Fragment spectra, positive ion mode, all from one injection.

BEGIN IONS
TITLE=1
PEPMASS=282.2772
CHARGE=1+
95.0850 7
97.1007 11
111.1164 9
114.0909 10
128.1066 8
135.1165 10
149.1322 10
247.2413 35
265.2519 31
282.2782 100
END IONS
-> [M+H]+ of FA 18:1 amide, C18H35NO; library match, given at the level the spectrum supports. Eluted at 2795 s.
Fragment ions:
282.2782 = precursor
265.2519 = C18H33O+ loss of NH3
247.2413 = C18H31+ loss of H2O + NH3
149.1322 = C11H17+
135.1165 = C10H15+
128.1066 = C7H14NO+
114.0909 = C6H12NO+
111.1164 = C8H15+
97.1007 = C7H13+
95.0850 = C7H11+

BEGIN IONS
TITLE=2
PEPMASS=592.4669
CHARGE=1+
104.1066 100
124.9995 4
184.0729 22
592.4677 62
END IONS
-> Lipid LPC O-24:1 (C32H66NO6P, [M+H]+); chains and positions are not fixed. Eluted at 2437 s.
Fragment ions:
592.4677 = precursor
184.0729 = C5H15NO4P+
104.1066 = C5H14NO+

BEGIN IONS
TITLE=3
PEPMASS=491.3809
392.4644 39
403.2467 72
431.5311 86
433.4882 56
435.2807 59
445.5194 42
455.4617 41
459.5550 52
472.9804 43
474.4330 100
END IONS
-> Unknown. Eluted at 2725 s.

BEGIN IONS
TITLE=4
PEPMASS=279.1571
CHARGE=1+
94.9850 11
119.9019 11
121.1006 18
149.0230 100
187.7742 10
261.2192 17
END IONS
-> Ion C16H23O4+, likely [M+H]+ of C16H22O4; structure open. Likely class: Benzene and substituted derivatives. Eluted at 2206 s.
Fragment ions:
149.0230 = C8H5O3+
121.1006 = C9H13+
Possible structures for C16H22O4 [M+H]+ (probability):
Dibutyl phthalate, CCCCOC(=O)c1ccccc1C(=O)OCCCC, p=0.30
Diisobutyl phthalate, CC(C)COC(=O)c1ccccc1C(=O)OCC(C)C, p=0.06
Octyl hydrogen phthalate, CCCCCCCCOC(=O)c1ccccc1C(=O)O, p=0.05
not listed, p=0.59

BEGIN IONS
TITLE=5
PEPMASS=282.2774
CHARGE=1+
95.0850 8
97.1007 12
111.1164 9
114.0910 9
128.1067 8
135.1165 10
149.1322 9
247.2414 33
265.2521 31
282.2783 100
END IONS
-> FA 18:1 amide, C18H35NO, [M+H]+ (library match). Belongs to fatty acid amide. Eluted at 2485 s.
Fragment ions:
282.2783 = precursor
265.2521 = C18H33O+ loss of NH3
247.2414 = C18H31+ loss of H2O + NH3
149.1322 = C11H17+
135.1165 = C10H15+
128.1067 = C7H14NO+
114.0910 = C6H12NO+
111.1164 = C8H15+
97.1007 = C7H13+
95.0850 = C7H11+

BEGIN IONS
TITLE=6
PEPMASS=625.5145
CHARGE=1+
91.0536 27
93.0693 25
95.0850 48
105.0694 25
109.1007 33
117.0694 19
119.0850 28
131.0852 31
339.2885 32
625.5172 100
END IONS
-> Ion C41H69O4+, likely [M+H-H2O]+ of C41H70O5; structure open. Likely class: Glycerolipids. Eluted at 2737 s.
Fragment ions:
625.5172 = precursor
339.2885 = C21H39O3+
131.0852 = C10H11+
119.0850 = C9H11+
117.0694 = C9H9+
109.1007 = C8H13+
105.0694 = C8H9+
95.0850 = C7H11+
93.0693 = C7H9+
91.0536 = C7H7+

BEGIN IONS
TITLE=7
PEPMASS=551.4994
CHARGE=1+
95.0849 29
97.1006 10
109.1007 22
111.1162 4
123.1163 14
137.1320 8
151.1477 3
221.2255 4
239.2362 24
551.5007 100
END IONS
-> Ion formula C35H67O4+; adduct and structure open. Likely class: Glycerolipids. Eluted at 2897 s.
Fragment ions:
551.5007 = precursor
239.2362 = C16H31O+
221.2255 = C16H29+
151.1477 = C11H19+
137.1320 = C10H17+
123.1163 = C9H15+
111.1162 = C8H15+
109.1007 = C8H13+
97.1006 = C7H13+
95.0849 = C7H11+

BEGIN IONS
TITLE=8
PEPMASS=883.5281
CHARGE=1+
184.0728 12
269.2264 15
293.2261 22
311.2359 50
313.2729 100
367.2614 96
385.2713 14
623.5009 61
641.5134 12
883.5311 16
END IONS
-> Lipid PI 38:6 (C47H79O13P, [M+H]+); chains and positions are not fixed. Eluted at 2629 s.
Fragment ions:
883.5311 = precursor
641.5134 = C41H69O5+
313.2729 = C19H37O3+
311.2359 = C22H31O+
293.2261 = C22H29+
269.2264 = C20H29+
184.0728 = C9H12O4+•

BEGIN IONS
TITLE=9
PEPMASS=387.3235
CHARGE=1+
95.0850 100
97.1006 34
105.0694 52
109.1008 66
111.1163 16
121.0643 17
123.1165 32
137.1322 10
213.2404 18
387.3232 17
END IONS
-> Ion formula C26H43O2+; adduct and structure open. Eluted at 2665 s.
Fragment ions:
387.3232 = precursor
137.1322 = C10H17+
123.1165 = C9H15+
121.0643 = C8H9O+
111.1163 = C8H15+
109.1008 = C8H13+
105.0694 = C8H9+
97.1006 = C7H13+
95.0850 = C7H11+
Possible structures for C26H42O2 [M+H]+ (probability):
2-phenylethenyl octadecanoate, CCCCCCCCCCCCCCCCCC(=O)OC=Cc1ccccc1, p=0.19
not listed, p=0.81

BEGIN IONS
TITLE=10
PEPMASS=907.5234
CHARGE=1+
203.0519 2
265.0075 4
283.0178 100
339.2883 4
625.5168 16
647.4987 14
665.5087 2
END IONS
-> Ion C47H81NaO13P+, likely [M+Na]+ of C47H81O13P; structure open. Eluted at 2742 s.
Fragment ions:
339.2883 = C21H39O3+
283.0178 = C6H13NaO9P+
265.0075 = C6H11NaO8P+

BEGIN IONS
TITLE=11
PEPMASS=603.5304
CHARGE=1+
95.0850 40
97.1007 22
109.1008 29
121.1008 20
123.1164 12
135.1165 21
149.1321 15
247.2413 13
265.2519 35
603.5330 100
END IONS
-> Ion C39H71O4+, likely [M+H-H2O]+ of C39H72O5; structure open. Likely class: Glycerolipids. Eluted at 2968 s.
Fragment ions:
603.5330 = precursor
265.2519 = C18H33O+
247.2413 = C18H31+
149.1321 = C11H17+
135.1165 = C10H15+
123.1164 = C9H15+
121.1008 = C9H13+
109.1008 = C8H13+
97.1007 = C7H13+
95.0850 = C7H11+

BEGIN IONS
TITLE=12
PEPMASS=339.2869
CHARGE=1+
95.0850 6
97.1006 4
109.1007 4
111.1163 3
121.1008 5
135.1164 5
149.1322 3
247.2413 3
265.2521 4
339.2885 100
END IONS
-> Ion formula C21H39O3+; adduct and structure open. Eluted at 2845 s.
Fragment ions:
339.2885 = precursor
265.2521 = C18H33O+ loss of C3H6O2
247.2413 = C18H31+ loss of C3H8O3
149.1322 = C11H17+
135.1164 = C10H15+
121.1008 = C9H13+
111.1163 = C8H15+
109.1007 = C8H13+
97.1006 = C7H13+
95.0850 = C7H11+

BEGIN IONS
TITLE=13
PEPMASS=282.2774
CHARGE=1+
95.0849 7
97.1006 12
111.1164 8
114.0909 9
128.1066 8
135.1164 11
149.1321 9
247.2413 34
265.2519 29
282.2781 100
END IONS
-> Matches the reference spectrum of FA 18:1 amide: C18H35NO, ion [M+H]+. Compound class: fatty acid amide. Eluted at 2607 s.
Fragment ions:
282.2781 = precursor
265.2519 = C18H33O+ loss of NH3
247.2413 = C18H31+ loss of H2O + NH3
149.1321 = C11H17+
135.1164 = C10H15+
128.1066 = C7H14NO+
114.0909 = C6H12NO+
111.1164 = C8H15+
97.1006 = C7H13+
95.0849 = C7H11+

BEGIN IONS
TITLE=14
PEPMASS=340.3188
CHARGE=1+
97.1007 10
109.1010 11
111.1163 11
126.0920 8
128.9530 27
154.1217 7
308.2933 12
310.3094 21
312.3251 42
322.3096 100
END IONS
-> Ion C21H42NO2+, likely [M+H]+ of C21H41NO2; structure open. Eluted at 2144 s.
Fragment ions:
322.3096 = C21H40NO+ loss of H2O
312.3251 = C20H42NO+ loss of CO
310.3094 = C20H40NO+ loss of CH2O
308.2933 = C20H38NO+ loss of CH4O
154.1217 = C9H16NO+
111.1163 = C8H15+
109.1010 = C8H13+
97.1007 = C7H13+

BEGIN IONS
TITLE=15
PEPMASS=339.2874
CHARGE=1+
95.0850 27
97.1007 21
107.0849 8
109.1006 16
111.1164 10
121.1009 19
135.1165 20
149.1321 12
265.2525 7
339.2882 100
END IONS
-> Ion formula C21H39O3+; adduct and structure open. Eluted at 2657 s.
Fragment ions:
339.2882 = precursor
265.2525 = C18H33O+ loss of C3H6O2
149.1321 = C11H17+
135.1165 = C10H15+
121.1009 = C9H13+
111.1164 = C8H15+
109.1006 = C8H13+
107.0849 = C8H11+
97.1007 = C7H13+
95.0850 = C7H11+

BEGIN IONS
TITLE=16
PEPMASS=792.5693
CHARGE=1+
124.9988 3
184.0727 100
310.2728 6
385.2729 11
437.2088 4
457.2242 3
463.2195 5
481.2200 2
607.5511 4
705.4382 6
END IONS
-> Ion C42H83NO10P+, likely [M+H]+ of C42H82NO10P; structure open. Likely class: Glycerophospholipids. Eluted at 2883 s.
Fragment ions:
385.2729 = C25H37O3+
310.2728 = C19H36NO2+
184.0727 = C5H15NO4P+

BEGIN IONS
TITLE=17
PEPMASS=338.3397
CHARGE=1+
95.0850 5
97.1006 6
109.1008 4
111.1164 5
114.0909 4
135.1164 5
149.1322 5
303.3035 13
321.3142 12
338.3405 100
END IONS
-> [M+H]+ of FA 22:1 amide, C22H43NO; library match, given at the level the spectrum supports. Eluted at 2380 s.
Fragment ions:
338.3405 = precursor
321.3142 = C22H41O+ loss of NH3
303.3035 = C22H39+ loss of H2O + NH3
149.1322 = C11H17+
135.1164 = C10H15+
114.0909 = C6H12NO+
111.1164 = C8H15+
109.1008 = C8H13+
97.1006 = C7H13+

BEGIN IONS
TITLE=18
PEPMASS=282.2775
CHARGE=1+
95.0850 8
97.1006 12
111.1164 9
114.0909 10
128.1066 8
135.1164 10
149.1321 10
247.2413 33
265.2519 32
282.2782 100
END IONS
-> Lipid FA 18:1 amide (C18H35NO, [M+H]+), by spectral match. Class: fatty acid amide. Eluted at 2864 s.
Fragment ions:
282.2782 = precursor
265.2519 = C18H33O+ loss of NH3
247.2413 = C18H31+ loss of H2O + NH3
149.1321 = C11H17+
135.1164 = C10H15+
128.1066 = C7H14NO+
114.0909 = C6H12NO+
111.1164 = C8H15+
97.1006 = C7H13+
95.0850 = C7H11+

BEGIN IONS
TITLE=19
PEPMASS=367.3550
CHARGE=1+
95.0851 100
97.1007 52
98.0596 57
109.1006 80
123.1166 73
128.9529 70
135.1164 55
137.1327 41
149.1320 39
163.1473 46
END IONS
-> Ion formula C24H47O2+; adduct and structure open. Eluted at 2413 s.
Fragment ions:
163.1473 = C12H19+
149.1320 = C11H17+
137.1327 = C10H17+
135.1164 = C10H15+
123.1166 = C9H15+
109.1006 = C8H13+
97.1007 = C7H13+
95.0851 = C7H11+

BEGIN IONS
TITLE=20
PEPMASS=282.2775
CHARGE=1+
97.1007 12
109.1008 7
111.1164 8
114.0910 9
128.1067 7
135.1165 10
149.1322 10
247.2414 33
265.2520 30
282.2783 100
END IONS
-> [M+H]+ of FA 18:1 amide, C18H35NO; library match, given at the level the spectrum supports. The chain is known only by its carbons and double bonds. (fatty acid amide). Eluted at 2546 s.
Fragment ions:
282.2783 = precursor
265.2520 = C18H33O+ loss of NH3
247.2414 = C18H31+ loss of H2O + NH3
149.1322 = C11H17+
135.1165 = C10H15+
128.1067 = C7H14NO+
114.0910 = C6H12NO+
111.1164 = C8H15+
109.1008 = C8H13+
97.1007 = C7H13+

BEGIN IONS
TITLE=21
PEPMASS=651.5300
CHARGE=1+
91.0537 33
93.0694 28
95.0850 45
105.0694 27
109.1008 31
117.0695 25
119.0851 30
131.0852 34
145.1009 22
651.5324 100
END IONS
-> Ion C43H71O4+, likely [M+H-H2O]+ of C43H72O5; structure open. Likely class: Glycerolipids. Eluted at 2975 s.
Fragment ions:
651.5324 = precursor
145.1009 = C11H13+
131.0852 = C10H11+
119.0851 = C9H11+
117.0695 = C9H9+
109.1008 = C8H13+
105.0694 = C8H9+
95.0850 = C7H11+
93.0694 = C7H9+
91.0537 = C7H7+

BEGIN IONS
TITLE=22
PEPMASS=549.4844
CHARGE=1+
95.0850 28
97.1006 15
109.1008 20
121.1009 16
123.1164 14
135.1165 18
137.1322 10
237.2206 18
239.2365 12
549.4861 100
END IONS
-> Ion C35H65O4+, likely [M+H-H2O]+ of C35H66O5; structure open. Likely class: Glycerolipids. Eluted at 2625 s.
Fragment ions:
549.4861 = precursor
239.2365 = C16H31O+
237.2206 = C16H29O+
137.1322 = C10H17+
135.1165 = C10H15+
123.1164 = C9H15+
121.1009 = C9H13+
109.1008 = C8H13+
97.1006 = C7H13+
95.0850 = C7H11+

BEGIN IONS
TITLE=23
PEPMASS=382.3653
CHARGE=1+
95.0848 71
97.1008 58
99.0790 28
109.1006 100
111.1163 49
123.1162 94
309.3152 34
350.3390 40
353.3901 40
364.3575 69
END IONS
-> Ion formula C24H48NO2+; adduct and structure open. Eluted at 2195 s.
Fragment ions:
364.3575 = C24H46NO+ loss of H2O
350.3390 = C23H44NO+ loss of CH4O
309.3152 = C21H41O+ loss of C3H7NO
123.1162 = C9H15+
111.1163 = C8H15+
109.1006 = C8H13+
97.1008 = C7H13+
95.0848 = C7H11+

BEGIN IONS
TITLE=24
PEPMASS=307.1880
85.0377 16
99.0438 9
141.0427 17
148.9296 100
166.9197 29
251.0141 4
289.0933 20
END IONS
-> No confident match or formula. Eluted at 2749 s.

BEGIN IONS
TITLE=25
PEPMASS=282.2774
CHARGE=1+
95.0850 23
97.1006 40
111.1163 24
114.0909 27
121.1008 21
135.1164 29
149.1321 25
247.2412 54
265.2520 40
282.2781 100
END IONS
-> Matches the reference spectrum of FA 18:1 amide: C18H35NO, ion [M+H]+. Compound class: fatty acid amide. Eluted at 2733 s.
Fragment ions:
282.2781 = precursor
265.2520 = C18H33O+ loss of NH3
247.2412 = C18H31+ loss of H2O + NH3
149.1321 = C11H17+
135.1164 = C10H15+
121.1008 = C9H13+
114.0909 = C6H12NO+
111.1163 = C8H15+
97.1006 = C7H13+
95.0850 = C7H11+

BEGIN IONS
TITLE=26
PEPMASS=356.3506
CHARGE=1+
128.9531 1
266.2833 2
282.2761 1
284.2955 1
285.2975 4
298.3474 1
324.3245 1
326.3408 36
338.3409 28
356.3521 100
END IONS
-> Ion C22H46NO2+, likely [M+H]+ of C22H45NO2; structure open. Eluted at 2508 s.
Fragment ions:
356.3521 = precursor
338.3409 = C22H44NO+ loss of H2O
326.3408 = C21H44NO+ loss of CH2O
266.2833 = C18H36N+ loss of C4H10O2

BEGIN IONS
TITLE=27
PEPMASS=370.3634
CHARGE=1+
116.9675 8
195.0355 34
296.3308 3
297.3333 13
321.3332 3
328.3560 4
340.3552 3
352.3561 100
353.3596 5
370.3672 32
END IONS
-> Ion C23H48NO2+, likely [M+H]+ of C23H47NO2; structure open. Eluted at 2178 s.
Fragment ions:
370.3672 = precursor
352.3561 = C23H46NO+ loss of H2O
328.3560 = C21H46NO+ loss of C2H2O

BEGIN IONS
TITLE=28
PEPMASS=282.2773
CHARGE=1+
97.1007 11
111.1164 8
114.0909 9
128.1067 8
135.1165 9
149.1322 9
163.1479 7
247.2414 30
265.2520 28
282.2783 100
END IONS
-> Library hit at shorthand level: FA 18:1 amide | C18H35NO | [M+H]+. Class: fatty acid amide. Eluted at 2348 s.
Fragment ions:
282.2783 = precursor
265.2520 = C18H33O+ loss of NH3
247.2414 = C18H31+ loss of H2O + NH3
149.1322 = C11H17+
135.1165 = C10H15+
128.1067 = C7H14NO+
114.0909 = C6H12NO+
111.1164 = C8H15+
97.1007 = C7H13+

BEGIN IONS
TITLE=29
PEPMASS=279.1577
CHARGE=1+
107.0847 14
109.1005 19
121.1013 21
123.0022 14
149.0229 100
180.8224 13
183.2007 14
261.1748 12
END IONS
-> Ion C16H23O4+, likely [M+H]+ of C16H22O4; structure open. Likely class: Benzene and substituted derivatives. Eluted at 2472 s.
Fragment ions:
149.0229 = C8H5O3+
121.1013 = C9H13+
109.1005 = C8H13+
107.0847 = C8H11+
Possible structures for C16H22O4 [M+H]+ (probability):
Dibutyl phthalate, CCCCOC(=O)c1ccccc1C(=O)OCCCC, p=0.30
not listed, p=0.70

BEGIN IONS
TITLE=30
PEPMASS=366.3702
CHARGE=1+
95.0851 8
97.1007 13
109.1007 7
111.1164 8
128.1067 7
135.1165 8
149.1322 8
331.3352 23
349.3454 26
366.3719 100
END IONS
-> Ion C24H48NO+, likely [M+H]+ of C24H47NO; structure open. Likely class: Fatty Acyls. Eluted at 2820 s.
Fragment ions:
366.3719 = precursor
349.3454 = C24H45O+ loss of NH3
331.3352 = C24H43+ loss of H2O + NH3
149.1322 = C11H17+
135.1165 = C10H15+
128.1067 = C7H14NO+
111.1164 = C8H15+
109.1007 = C8H13+
97.1007 = C7H13+
95.0851 = C7H11+

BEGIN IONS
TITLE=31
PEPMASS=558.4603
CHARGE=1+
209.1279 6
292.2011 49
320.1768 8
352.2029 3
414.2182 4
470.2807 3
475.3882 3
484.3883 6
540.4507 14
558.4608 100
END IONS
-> Ion C34H60N3O3+, likely [M+H]+ of C34H59N3O3; structure open. Eluted at 2473 s.
Fragment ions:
558.4608 = precursor
540.4507 = C34H58N3O2+ loss of H2O
484.3883 = C30H50N3O2+ loss of C4H10O
475.3882 = C29H51N2O3+ loss of C5H9N
292.2011 = C16H26N3O2+
209.1279 = C11H17N2O2+

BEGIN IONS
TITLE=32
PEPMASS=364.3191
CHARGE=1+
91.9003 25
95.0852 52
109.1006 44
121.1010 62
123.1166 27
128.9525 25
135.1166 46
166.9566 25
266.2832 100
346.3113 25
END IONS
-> Ion formula C23H42NO2+; adduct and structure open. Eluted at 2388 s.
Fragment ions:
346.3113 = C23H40NO+ loss of H2O
266.2832 = C18H36N+ loss of C5H6O2
135.1166 = C10H15+
123.1166 = C9H15+
121.1010 = C9H13+
109.1006 = C8H13+
95.0852 = C7H11+

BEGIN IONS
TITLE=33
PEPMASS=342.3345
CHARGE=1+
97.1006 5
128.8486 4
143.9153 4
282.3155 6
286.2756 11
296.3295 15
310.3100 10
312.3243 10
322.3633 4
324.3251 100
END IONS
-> Ion C21H44NO2+, likely [M+H]+ of C21H43NO2; structure open. Eluted at 2411 s.
Fragment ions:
324.3251 = C21H42NO+ loss of H2O
312.3243 = C20H42NO+ loss of CH2O
310.3100 = C20H40NO+ loss of CH4O
296.3295 = C20H42N+ loss of CH2O2
282.3155 = C19H40N+ loss of C2H4O2
97.1006 = C7H13+

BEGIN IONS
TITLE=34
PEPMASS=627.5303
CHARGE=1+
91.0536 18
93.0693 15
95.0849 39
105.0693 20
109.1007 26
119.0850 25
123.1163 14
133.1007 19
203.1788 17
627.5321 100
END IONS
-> Ion C41H71O4+, likely [M+H-H2O]+ of C41H72O5; structure open. Likely class: Glycerolipids. Eluted at 2945 s.
Fragment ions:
627.5321 = precursor
203.1788 = C15H23+
133.1007 = C10H13+
123.1163 = C9H15+
119.0850 = C9H11+
109.1007 = C8H13+
105.0693 = C8H9+
95.0849 = C7H11+
93.0693 = C7H9+
91.0536 = C7H7+

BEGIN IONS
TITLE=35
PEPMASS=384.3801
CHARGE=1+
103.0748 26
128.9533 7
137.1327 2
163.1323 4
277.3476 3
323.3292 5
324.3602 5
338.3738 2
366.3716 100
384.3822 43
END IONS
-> Tentative composition C24H50NO2+. Eluted at 2403 s.
Fragment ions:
384.3822 = precursor
366.3716 = C24H48NO+ loss of H2O
324.3602 = C22H46N+ loss of C2H4O2
323.3292 = C22H43O+ loss of C2H7NO
103.0748 = C5H11O2+
Possible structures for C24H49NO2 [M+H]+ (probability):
NAE 22:0, CCCCCCCCCCCCCCCCCCCCCC(=O)NCCO, p=0.10
not listed, p=0.90

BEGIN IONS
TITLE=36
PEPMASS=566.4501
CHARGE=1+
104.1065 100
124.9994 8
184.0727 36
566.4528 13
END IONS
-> Ion formula C30H65NO6P+; adduct and structure open. Likely class: Glycerophospholipids. Eluted at 2447 s.
Fragment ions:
566.4528 = precursor
184.0727 = C5H15NO4P+
124.9994 = C2H6O4P+
104.1065 = C5H14NO+

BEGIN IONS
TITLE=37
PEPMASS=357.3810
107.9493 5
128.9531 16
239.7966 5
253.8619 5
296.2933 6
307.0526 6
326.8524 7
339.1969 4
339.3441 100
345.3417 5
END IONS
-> No annotation. Eluted at 2363 s.

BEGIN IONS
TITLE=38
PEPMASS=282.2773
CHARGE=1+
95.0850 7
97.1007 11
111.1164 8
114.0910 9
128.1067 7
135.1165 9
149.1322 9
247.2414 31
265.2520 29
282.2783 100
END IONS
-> [M+H]+ of FA 18:1 amide, C18H35NO; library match, given at the level the spectrum supports. Eluted at 2417 s.
Fragment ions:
282.2783 = precursor
265.2520 = C18H33O+ loss of NH3
247.2414 = C18H31+ loss of H2O + NH3
149.1322 = C11H17+
135.1165 = C10H15+
128.1067 = C7H14NO+
114.0910 = C6H12NO+
111.1164 = C8H15+
97.1007 = C7H13+
95.0850 = C7H11+

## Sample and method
Sample origin: Homo sapiens
MS platform: LTQ Orbitrap Velos
Treatment: MERS-CoV delta35 mutant infection
Time: 0 hours
Material: Calu-3 2B4 cells
Method: lipidomics, positive mode
Study: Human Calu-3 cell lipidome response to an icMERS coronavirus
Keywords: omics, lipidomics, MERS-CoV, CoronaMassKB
